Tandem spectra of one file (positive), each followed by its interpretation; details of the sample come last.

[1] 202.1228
173.0837 2
174.0917 40 C11H12NO+ loss of C2H4
175.0951 3
202.1231 100 precursor
What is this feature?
The ion is C13H16NO+. Likely class: Quinolines and derivatives. Observed at 312 s.

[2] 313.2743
55.0551 3 C4H7+
57.0345 11 C3H5O+
57.0709 43 C4H9+
59.0500 2 C3H7O+
67.0552 13 C5H7+
69.0707 17 C5H9+
71.0864 34 C5H11+
81.0707 22 C6H9+
83.0863 14 C6H11+
85.1018 18 C6H13+
89.0604 3
91.9317 3
95.0862 27 C7H11+
97.1018 11 C7H13+
103.0757 3 C5H11O2+
109.1018 15 C8H13+
111.1173 2 C8H15+
121.1015 2 C9H13+ loss of C10H24O3
122.1039 1
123.1172 6 C9H15+ loss of C10H22O3
135.1169 1
137.1326 2 C10H17+ loss of C9H20O3
142.1597 2
239.2372 2 C16H31O+ loss of C3H6O2
257.2481 5 C16H33O2+ loss of C3H4O
263.2381 2
271.2275 2 C16H31O3+ loss of C3H6
313.2744 100 precursor
Identity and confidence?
The ion is C19H37O3+. Likely class: Glycerolipids. Observed at 313 s.

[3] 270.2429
67.0551 33 C5H7+
69.0708 18 C5H9+
71.0500 5 C4H7O+ loss of C12H25NO
71.0863 4
79.0550 4 C6H7+ loss of C10H25NO2
81.0707 43 C6H9+ loss of C10H23NO2
83.0863 41 C6H11+ loss of C10H21NO2
85.0656 6 C5H9O+ loss of C11H23NO
91.0549 4 C7H7+ loss of C9H25NO2
93.0706 11 C7H9+ loss of C9H23NO2
95.0863 100 C7H11+ loss of C9H21NO2
97.0656 8 C6H9O+ loss of C10H23NO
97.1019 28 C7H13+ loss of C9H19NO2
105.0706 6 C8H9+ loss of C8H23NO2
107.0861 7 C8H11+ loss of C8H21NO2
109.1018 62 C8H13+ loss of C8H19NO2
111.0810 10 C7H11O+ loss of C9H21NO
111.1175 6 C8H15+ loss of C8H17NO2
115.0760 4 C6H11O2+ loss of C10H21N
119.0861 16 C9H11+ loss of C7H21NO2
121.1017 6 C9H13+ loss of C7H19NO2
123.0808 4
123.1174 8 C9H15+ loss of C7H17NO2
129.0915 4 C7H13O2+ loss of C9H19N
133.1016 18 C10H13+ loss of C6H19NO2
135.1172 5 C10H15+ loss of C6H17NO2
137.0965 8 C9H13O+ loss of C7H19NO
147.1171 10 C11H15+ loss of C5H17NO2
149.1330 7
151.1486 11 C11H19+ loss of C5H13NO2
175.1486 69 C13H19+ loss of C3H13NO2
176.1518 5
193.1593 43 C13H21O+ loss of C3H11NO
211.1698 22 C13H23O2+ loss of C3H9N
228.1963 39 C13H26NO2+ loss of C3H6
229.1799 10
Identity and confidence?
The ion is C16H32NO2+. Observed at 315 s.

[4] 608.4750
59.0613 29
69.0707 7 C5H9+
88.1129 12
89.0604 10
91.9301 14
91.9356 3
102.1284 8
133.0865 4
309.2796 100 C20H37O2+
310.2831 13
591.4467 7 C32H63O9+ loss of NH3
608.4736 3 precursor
Which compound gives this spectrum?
C32H66NO9+; most likely C32H62O9 as [M+NH4]+. No structure assigned. Likely class: Fatty Acyls. Observed at 323 s.
Structure candidates for C32H62O9 [M+NH4]+, most likely first: CCCCCCCCC=CCCCCCCCC(=O)OCCOCCOCCOCCOCCOCCOCCO (in silico), p=0.13; something else, p=0.87

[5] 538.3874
57.0707 4
59.0613 22
60.0815 3
69.0706 3
71.0863 5 C5H11+
73.0291 18 C3H5O2+
86.0973 29 C5H12N+
88.1127 12 C5H14N+
89.0602 16
91.9304 14
95.0860 4
104.1077 73 C5H14NO+
125.0001 13 C2H6O4P+
133.0862 4
184.0739 100 C5H15NO4P+
185.0780 5
283.1777 3
493.4087 4
520.3821 3
538.3846 49 precursor
What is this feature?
LPC 19:0, C27H56NO7P, [M+H]+; lysophosphatidylcholine by its class-specific fragments. The spectrum gives chain length, not branching or attachment site. Observed at 329 s.

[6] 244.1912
55.0551 23 C4H7+ loss of C9H19NO3
57.0709 9 C4H9+ loss of C9H17NO3
67.0551 17 C5H7+ loss of C8H19NO3
69.0708 55 C5H9+ loss of C8H17NO3
71.0502 5 C4H7O+ loss of C9H19NO2
71.0864 12 C5H11+ loss of C8H15NO3
79.0550 9 C6H7+ loss of C7H19NO3
81.0707 65 C6H9+ loss of C7H17NO3
83.0863 98 C6H11+ loss of C7H15NO3
84.0898 6
85.0656 9 C5H9O+ loss of C8H17NO2
86.0606 5 C4H8NO+ loss of C9H18O2
91.9323 5
93.0706 21 C7H9+ loss of C6H17NO3
95.0863 40 C7H11+ loss of C6H15NO3
97.0655 16 C6H9O+ loss of C7H17NO2
97.1019 88 C7H13+ loss of C6H13NO3
98.1053 5
99.0810 7 C6H11O+ loss of C7H15NO2
100.0763 6 C5H10NO+ loss of C8H16O2
107.0862 34 C8H11+ loss of C5H15NO3
109.1019 8 C8H13+ loss of C5H13NO3
111.0811 16 C7H11O+ loss of C6H15NO2
111.1175 11 C8H15+ loss of C5H11NO3
121.1017 39 C9H13+ loss of C4H13NO3
123.1173 7 C9H15+ loss of C4H11NO3
125.0966 10 C8H13O+ loss of C5H13NO2
135.1174 8 C10H15+ loss of C3H11NO3
139.1125 5 C9H15O+ loss of C4H11NO2
163.1485 100 C12H19+ loss of CH7NO3
164.1521 8
181.1591 77 C12H21O+ loss of CH5NO2
182.1631 8
198.1861 10 C12H24NO+ loss of CH2O2
226.1814 6 C13H24NO2+ loss of H2O
244.1903 8 precursor
Best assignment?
The ion is C13H26NO3+. Likely class: Fatty Acyls. Observed at 331 s.

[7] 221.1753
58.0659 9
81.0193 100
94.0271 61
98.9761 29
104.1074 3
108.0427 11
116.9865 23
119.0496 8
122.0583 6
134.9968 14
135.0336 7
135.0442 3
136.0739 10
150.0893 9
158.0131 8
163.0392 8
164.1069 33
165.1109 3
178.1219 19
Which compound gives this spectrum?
Unknown. Observed at 333 s.

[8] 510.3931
57.0709 8 C4H9+
59.0613 5
60.0817 7 C3H10N+
71.0864 12 C5H11+
85.1020 7 C6H13+
86.0972 17 C5H12N+
101.0605 4
104.1077 100 C5H14NO+
111.0447 4
125.0004 11 C2H6O4P+
129.0552 5
147.0657 4
184.0739 19 C5H15NO4P+
311.2583 3
510.3939 36 precursor
Best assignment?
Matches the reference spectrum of LPC O-18:0: C26H56NO6P, ion [M+H]+. Compound class: ether lysophosphatidylcholine. Observed at 334 s.

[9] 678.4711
59.0613 7
60.0818 3
86.0972 18 C5H12N+
125.0002 9 C2H6O4P+
184.0738 100 C5H15NO4P+
185.0770 3
678.4719 16 precursor
What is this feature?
The ion is C35H69NO9P+. Likely class: Glycerophospholipids. Observed at 335 s.

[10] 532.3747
59.0613 29
86.0972 29 C5H12N+
88.1129 5 C5H14N+
91.9313 10
95.0862 4
98.0972 4 C6H12N+
104.1077 100 C5H14NO+
119.0859 11 C9H11+
146.9823 15 C2H5NaO4P+
156.1392 5 C9H18NO+
174.1499 7 C9H20NO2+
328.2769 9
473.3019 79 C23H47NaO6P+ loss of C3H9N
474.3044 16
532.3774 77 precursor
Annotation?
C26H56NNaO6P+; most likely C26H56NO6P as [M+Na]+. No structure assigned. Likely class: Glycerophospholipids. Observed at 335 s.

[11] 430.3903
57.0709 9 C4H9+
59.0500 3
59.0613 15
67.0551 3
69.0707 6 C5H9+
71.0864 11 C5H11+
81.0707 12 C6H9+
83.0864 9 C6H11+
85.0653 6 C5H9O+
85.1018 7 C6H13+
90.9774 5
91.9273 5
91.9339 8
95.0864 10 C7H11+
96.0813 4 C6H10N+
97.1018 3
98.0972 27 C6H12N+
109.1017 5 C8H13+
114.0917 5 C6H12NO+
116.1074 7 C6H14NO+
156.1387 27 C9H18NO+
174.1492 71 C9H20NO2+
297.2794 38 C19H37O2+ loss of C6H15NO2
298.2830 6
430.3901 100 precursor
Which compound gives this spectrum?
C25H52NO4+; most likely C25H51NO4 as [M+H]+. No structure assigned. Likely class: Fatty Acyls. Observed at 337 s.
Structure candidates for C25H51NO4 [M+H]+, most likely first: CCCCCCCCCCCCCCCC(=O)OC(C)CN(CC(C)O)CC(C)O (in silico), p=0.19; something else, p=0.81

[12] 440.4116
57.0708 4 C4H9+
59.0613 5
62.0610 5 C2H8NO+
71.0863 6 C5H11+
81.0707 12 C6H9+
84.0816 7 C5H10N+
101.0603 4 C5H9O2+
102.0921 100 C5H12NO+
103.0955 3
111.0448 4 C6H7O2+
123.1173 19 C9H15+
128.1077 4
129.0549 4 C6H9O3+
440.4112 51 precursor
What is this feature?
Best formula C27H53NO3 as [M+H]+; not identified further. Observed at 338 s.

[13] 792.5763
59.0612 10
86.0973 14 C5H12N+
88.1130 4 C5H14N+
125.0003 9 C2H6O4P+
184.0739 100 C5H15NO4P+
774.5598 8
Which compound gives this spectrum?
Lipid PC 34:1;O2 (C42H82NO10P, [M+H]+); chains and positions are not fixed. Observed at 339 s.

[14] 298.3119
57.0708 5 C4H9+
59.0612 4
71.0864 4 C5H11+
79.9288 3
85.1016 4 C6H13+
88.0763 6 C4H10NO+
91.9331 4
103.0758 4
124.9326 4
129.8803 3
256.2639 55 C16H34NO+ loss of C3H6
257.2678 8
298.3114 100 precursor
Best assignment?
C19H40NO+; most likely C19H39NO as [M+H]+. No structure assigned. Observed at 361 s.
Structure candidates for C19H39NO [M+H]+, most likely first: Palmitoylisopropylamide, CCCCCCCCCCCCCCCC(=O)NC(C)C, p=0.07; Hexadecanoic acid propylamide, CCCCCCCCCCCCCCCC(=O)NCCC, p=0.06; something else, p=0.87

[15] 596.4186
57.0707 3
59.0612 17
69.0706 5 C5H9+
71.0864 4
83.0862 3
88.1128 10
91.9334 3
95.0132 3
97.1018 4
111.1175 5 C8H15+
137.0601 100 C8H9O2+
141.0186 11 C6H5O4+
161.0600 5 C10H9O2+
314.1191 3
368.8389 3
403.3579 43 C27H47O2+ loss of C6H11NO6
404.3618 6
543.3646 4
Which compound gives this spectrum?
C33H58NO8+; most likely C33H54O8 as [M+NH4]+. No structure assigned. Observed at 369 s.

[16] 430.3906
57.0707 7 C4H9+
59.0499 6 C3H7O+
59.0613 10
69.0707 5 C5H9+
71.0864 12 C5H11+
81.0706 7 C6H9+
83.0861 3
85.0656 3
85.1018 8 C6H13+
90.9772 6
95.0861 9 C7H11+
98.0972 34 C6H12N+
114.0917 5 C6H12NO+
116.1075 11 C6H14NO+
156.1386 29 C9H18NO+
174.1492 86 C9H20NO2+
175.1527 5
297.2794 29 C19H37O2+ loss of C6H15NO2
298.2822 5
391.3386 15
392.3419 7
430.3897 100 precursor
Which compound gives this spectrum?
C25H52NO4+; most likely C25H51NO4 as [M+H]+. No structure assigned. Likely class: Fatty Acyls. Observed at 370 s.
Structure candidates for C25H51NO4 [M+H]+, most likely first: CCCCCCCCCCCCCCCC(=O)OC(C)CN(CC(C)O)CC(C)O (in silico), p=0.19; something else, p=0.81

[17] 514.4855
55.0552 3
57.0709 78 C4H9+
59.0613 40
71.0864 100 C5H11+
83.0504 6 C5H7O+
85.1020 66 C6H13+
87.9730 4
88.1128 17
89.0605 8
91.9287 5
91.9333 5
99.1174 8 C7H15+
101.0607 31 C5H9O2+
111.0447 47 C6H7O2+
129.0550 48 C6H9O3+
147.0655 37 C6H11O4+
179.1375 4
297.2442 29
311.2585 23
315.2519 7
321.8565 5
329.2708 7 C19H37O4+ loss of C12H27N
340.4131 4
365.7348 5
497.4597 17 C31H61O4+ loss of NH3
Best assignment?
C31H64NO4+; most likely C31H60O4 as [M+NH4]+. No structure assigned. Observed at 380 s.
Structure candidates for C31H60O4 [M+NH4]+, most likely first: 1-O-dodecyl 6-O-tridecyl hexanedioate, CCCCCCCCCCCCCOC(=O)CCCCC(=O)OCCCCCCCCCCCC, p=0.11; CC(C)CCCCCCCCCCOC(=O)CCCCC(=O)OCCCCCCCCCC(C)C (in silico), p=0.04; something else, p=0.85

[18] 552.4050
59.0614 11
60.0816 7 C3H10N+
86.0973 28 C5H12N+
91.9278 4
91.9338 6
104.1077 92 C5H14NO+
125.0002 11 C2H6O4P+
184.0740 100 C5H15NO4P+
534.3931 5 C28H57NO6P+ loss of H2O
552.4038 45 precursor
Best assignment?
Level 3: LPC 20:0 | C28H58NO7P | [M+H]+. Branching and the place of the chain on the backbone are not determined. Observed at 381 s.

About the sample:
Mass spectrometer: Q-Exactive
Preparation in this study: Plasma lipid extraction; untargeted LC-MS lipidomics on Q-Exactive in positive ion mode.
Run type: pooled QC
Project: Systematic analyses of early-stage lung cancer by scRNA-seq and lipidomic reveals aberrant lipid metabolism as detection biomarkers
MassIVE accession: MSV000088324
